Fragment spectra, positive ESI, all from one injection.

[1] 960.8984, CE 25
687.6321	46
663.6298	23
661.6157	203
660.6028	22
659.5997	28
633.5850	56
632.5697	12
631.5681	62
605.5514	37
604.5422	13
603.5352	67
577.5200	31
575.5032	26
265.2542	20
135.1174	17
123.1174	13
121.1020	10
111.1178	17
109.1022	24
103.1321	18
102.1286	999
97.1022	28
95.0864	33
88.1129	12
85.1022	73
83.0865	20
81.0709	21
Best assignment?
Composition C61H118NO6+; not identified further. Likely class: Glycerolipids. Elutes at 1076 s.
Fragment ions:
  85.1022 C6H13+
  633.5850 C41H77O4+
  687.6321 C45H83O4+

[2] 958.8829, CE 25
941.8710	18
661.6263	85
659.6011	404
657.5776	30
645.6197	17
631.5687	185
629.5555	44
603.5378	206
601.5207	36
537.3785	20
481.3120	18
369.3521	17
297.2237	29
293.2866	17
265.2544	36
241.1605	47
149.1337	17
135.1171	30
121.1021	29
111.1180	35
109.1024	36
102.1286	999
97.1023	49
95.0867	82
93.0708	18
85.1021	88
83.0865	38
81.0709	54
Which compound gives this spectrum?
Composition C61H116NO6+; not identified further. Likely class: Glycerolipids. Elutes at 1077 s.
Fragment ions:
  81.0709 C6H9+
  85.1021 C6H13+
  95.0867 C7H11+
  97.1023 C7H13+
  241.1605 C17H21O+
  603.5378 C39H71O4+
  629.5555 C41H73O4+
  659.6011 C43H79O4+

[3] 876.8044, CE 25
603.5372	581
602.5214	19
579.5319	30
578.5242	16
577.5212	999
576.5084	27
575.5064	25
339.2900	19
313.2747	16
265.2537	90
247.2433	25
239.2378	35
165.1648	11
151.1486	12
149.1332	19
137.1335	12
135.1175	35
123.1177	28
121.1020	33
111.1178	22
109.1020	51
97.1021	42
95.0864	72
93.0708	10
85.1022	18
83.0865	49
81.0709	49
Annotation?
Lipid: TG 52:2 (C55H102O6, [M+NH4]+). Elutes at 1077 s.
Fragment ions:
  81.0709 C6H9+
  83.0865 C6H11+
  95.0864 C7H11+
  97.1021 C7H13+
  109.1020 C8H13+

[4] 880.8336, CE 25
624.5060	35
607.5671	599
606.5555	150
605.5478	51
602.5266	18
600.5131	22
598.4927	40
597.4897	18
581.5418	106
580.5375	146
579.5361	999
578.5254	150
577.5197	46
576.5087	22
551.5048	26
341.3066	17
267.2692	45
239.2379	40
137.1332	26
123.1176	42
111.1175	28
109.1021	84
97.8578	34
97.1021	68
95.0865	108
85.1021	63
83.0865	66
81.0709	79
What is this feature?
Level 3: TG 52:0 | C55H106O6 | [M+NH4]+. Elutes at 1077 s.
Fragment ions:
  81.0709 C6H9+
  83.0865 C6H11+
  85.1021 C6H13+
  95.0865 C7H11+
  97.1021 C7H13+
  109.1021 C8H13+
  123.1176 C9H15+

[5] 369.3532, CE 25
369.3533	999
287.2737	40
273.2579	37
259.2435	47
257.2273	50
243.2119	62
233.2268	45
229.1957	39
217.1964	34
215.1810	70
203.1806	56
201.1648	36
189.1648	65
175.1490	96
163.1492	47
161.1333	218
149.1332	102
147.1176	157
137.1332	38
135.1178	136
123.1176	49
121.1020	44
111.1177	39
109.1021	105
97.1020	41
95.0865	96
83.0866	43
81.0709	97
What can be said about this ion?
Composition C27H45+; not identified further. Likely class: Steroids and steroid derivatives. Elutes at 1078 s.
Fragment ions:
  81.0709 C6H9+
  83.0866 C6H11+
  95.0865 C7H11+
  97.1020 C7H13+
  109.1021 C8H13+
  111.1177 C8H15+
  121.1020 C9H13+
  123.1176 C9H15+
  135.1178 C10H15+
  137.1332 C10H17+
  147.1176 C11H15+
  149.1332 C11H17+
  161.1333 C12H17+
  163.1492 C12H19+
  175.1490 C13H19+ loss of C14H26
  189.1648 C14H21+ loss of C13H24
  201.1648 C15H21+ loss of C12H24
  203.1806 C15H23+ loss of C12H22
  215.1810 C16H23+ loss of C11H22
  217.1964 C16H25+ loss of C11H20
  243.2119 C18H27+ loss of C9H18
  259.2435 C19H31+ loss of C8H14
  369.3533 precursor

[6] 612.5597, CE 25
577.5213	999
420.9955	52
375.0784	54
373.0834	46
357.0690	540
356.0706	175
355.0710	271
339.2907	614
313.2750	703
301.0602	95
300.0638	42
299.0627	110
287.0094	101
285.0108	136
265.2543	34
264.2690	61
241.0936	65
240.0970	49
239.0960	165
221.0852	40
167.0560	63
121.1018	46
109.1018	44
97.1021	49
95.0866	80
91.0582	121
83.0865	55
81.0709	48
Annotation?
DG 16:0_18:1, C37H70O5, [M+NH4]+; diacylglycerol by its class-specific fragments. Elutes at 1079 s.
Fragment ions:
  81.0709 C6H9+
  83.0865 C6H11+
  95.0866 C7H11+
  97.1021 C7H13+
  109.1018 C8H13+
  121.1018 C9H13+

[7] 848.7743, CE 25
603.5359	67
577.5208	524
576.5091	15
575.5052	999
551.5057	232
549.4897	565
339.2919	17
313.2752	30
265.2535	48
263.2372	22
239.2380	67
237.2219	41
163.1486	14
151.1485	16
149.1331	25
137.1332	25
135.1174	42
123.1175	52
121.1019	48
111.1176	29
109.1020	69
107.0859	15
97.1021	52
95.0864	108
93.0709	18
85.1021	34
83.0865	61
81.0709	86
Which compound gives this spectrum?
Level 3: TG 50:2 | C53H98O6 | [M+NH4]+. Elutes at 1080 s.
Fragment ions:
  81.0709 C6H9+
  83.0865 C6H11+
  95.0864 C7H11+
  97.1021 C7H13+
  109.1020 C8H13+
  121.1019 C9H13+
  123.1175 C9H15+
  135.1174 C10H15+

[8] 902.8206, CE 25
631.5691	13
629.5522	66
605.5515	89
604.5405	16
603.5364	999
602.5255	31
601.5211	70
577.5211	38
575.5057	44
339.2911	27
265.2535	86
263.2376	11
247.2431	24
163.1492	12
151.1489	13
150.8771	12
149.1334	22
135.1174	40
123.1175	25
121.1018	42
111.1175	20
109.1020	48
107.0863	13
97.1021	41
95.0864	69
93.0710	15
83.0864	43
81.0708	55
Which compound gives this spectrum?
triacylglycerol; TG 54:3; C57H104O6; [M+NH4]+. Elutes at 1081 s.
Fragment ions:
  81.0708 C6H9+
  83.0864 C6H11+
  95.0864 C7H11+
  97.1021 C7H13+
  109.1020 C8H13+
  121.1018 C9H13+
  135.1174 C10H15+

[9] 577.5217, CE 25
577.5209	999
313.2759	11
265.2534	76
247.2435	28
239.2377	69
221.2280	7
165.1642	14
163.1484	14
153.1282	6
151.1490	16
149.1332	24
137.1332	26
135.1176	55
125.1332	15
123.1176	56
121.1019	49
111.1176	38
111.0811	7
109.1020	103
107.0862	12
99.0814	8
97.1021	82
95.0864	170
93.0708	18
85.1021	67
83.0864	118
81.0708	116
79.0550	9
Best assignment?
Composition C37H69O4+; not identified further. Likely class: Glycerolipids. Elutes at 1082 s.
Fragment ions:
  79.0550 C6H7+
  81.0708 C6H9+
  83.0864 C6H11+
  85.1021 C6H13+
  93.0708 C7H9+
  95.0864 C7H11+
  97.1021 C7H13+
  99.0814 C6H11O+
  107.0862 C8H11+
  109.1020 C8H13+
  111.0811 C7H11O+
  111.1176 C8H15+
  121.1019 C9H13+
  123.1176 C9H15+
  125.1332 C9H17+
  135.1176 C10H15+
  137.1332 C10H17+
  149.1332 C11H17+
  151.1490 C11H19+
  165.1642 C12H21+
  221.2280 C16H29+
  247.2435 C18H31+
  313.2759 C19H37O3+
  577.5209 precursor

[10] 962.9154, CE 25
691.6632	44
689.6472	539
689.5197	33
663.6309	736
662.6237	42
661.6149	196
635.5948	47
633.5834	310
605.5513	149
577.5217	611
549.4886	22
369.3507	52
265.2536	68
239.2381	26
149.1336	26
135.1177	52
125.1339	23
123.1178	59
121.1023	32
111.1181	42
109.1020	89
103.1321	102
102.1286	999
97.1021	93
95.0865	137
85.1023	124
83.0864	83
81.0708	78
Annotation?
Composition C61H120NO6+; not identified further. Likely class: Glycerolipids. Elutes at 1083 s.
Fragment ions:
  81.0708 C6H9+
  83.0864 C6H11+
  85.1023 C6H13+
  95.0865 C7H11+
  97.1021 C7H13+
  109.1020 C8H13+
  111.1181 C8H15+
  123.1178 C9H15+
  135.1177 C10H15+
  577.5217 C37H69O4+
  689.6472 C45H85O4+
  691.6632 C45H87O4+

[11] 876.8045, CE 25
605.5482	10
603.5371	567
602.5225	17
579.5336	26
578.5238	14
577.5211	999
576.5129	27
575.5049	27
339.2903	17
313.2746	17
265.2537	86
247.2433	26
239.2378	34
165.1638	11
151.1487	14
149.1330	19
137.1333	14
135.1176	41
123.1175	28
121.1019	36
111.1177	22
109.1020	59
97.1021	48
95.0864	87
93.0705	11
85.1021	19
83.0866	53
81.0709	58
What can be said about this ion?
Lipid: TG 52:2 (C55H102O6, [M+NH4]+). Elutes at 1084 s.
Fragment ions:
  81.0709 C6H9+
  83.0866 C6H11+
  95.0864 C7H11+
  97.1021 C7H13+
  109.1020 C8H13+
  135.1176 C10H15+

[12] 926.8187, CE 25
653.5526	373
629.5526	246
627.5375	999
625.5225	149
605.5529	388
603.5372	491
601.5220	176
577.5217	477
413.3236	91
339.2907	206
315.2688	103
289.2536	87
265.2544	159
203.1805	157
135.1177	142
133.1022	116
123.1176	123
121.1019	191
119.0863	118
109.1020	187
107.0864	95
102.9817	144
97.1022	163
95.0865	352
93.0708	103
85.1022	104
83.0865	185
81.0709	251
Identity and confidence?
Tentative composition C59H108NO6+. Elutes at 1085 s.
Fragment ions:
  81.0709 C6H9+
  83.0865 C6H11+
  85.1022 C6H13+
  93.0708 C7H9+
  95.0865 C7H11+
  97.1022 C7H13+
  107.0864 C8H11+
  109.1020 C8H13+
  119.0863 C9H11+
  121.1019 C9H13+
  123.1176 C9H15+
  133.1022 C10H13+
  135.1177 C10H15+
  203.1805 C15H23+
  265.2544 C18H33O+
  413.3236 C31H41+
  577.5217 C37H69O4+
  601.5220 C39H69O4+
  625.5225 C41H69O4+
  627.5375 C41H71O4+

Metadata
Mass spectrometer: Thermo Q Exactive Plus Orbitrap
Run type: pooled QC
Method: positive mode, reversed phase C18
Sample: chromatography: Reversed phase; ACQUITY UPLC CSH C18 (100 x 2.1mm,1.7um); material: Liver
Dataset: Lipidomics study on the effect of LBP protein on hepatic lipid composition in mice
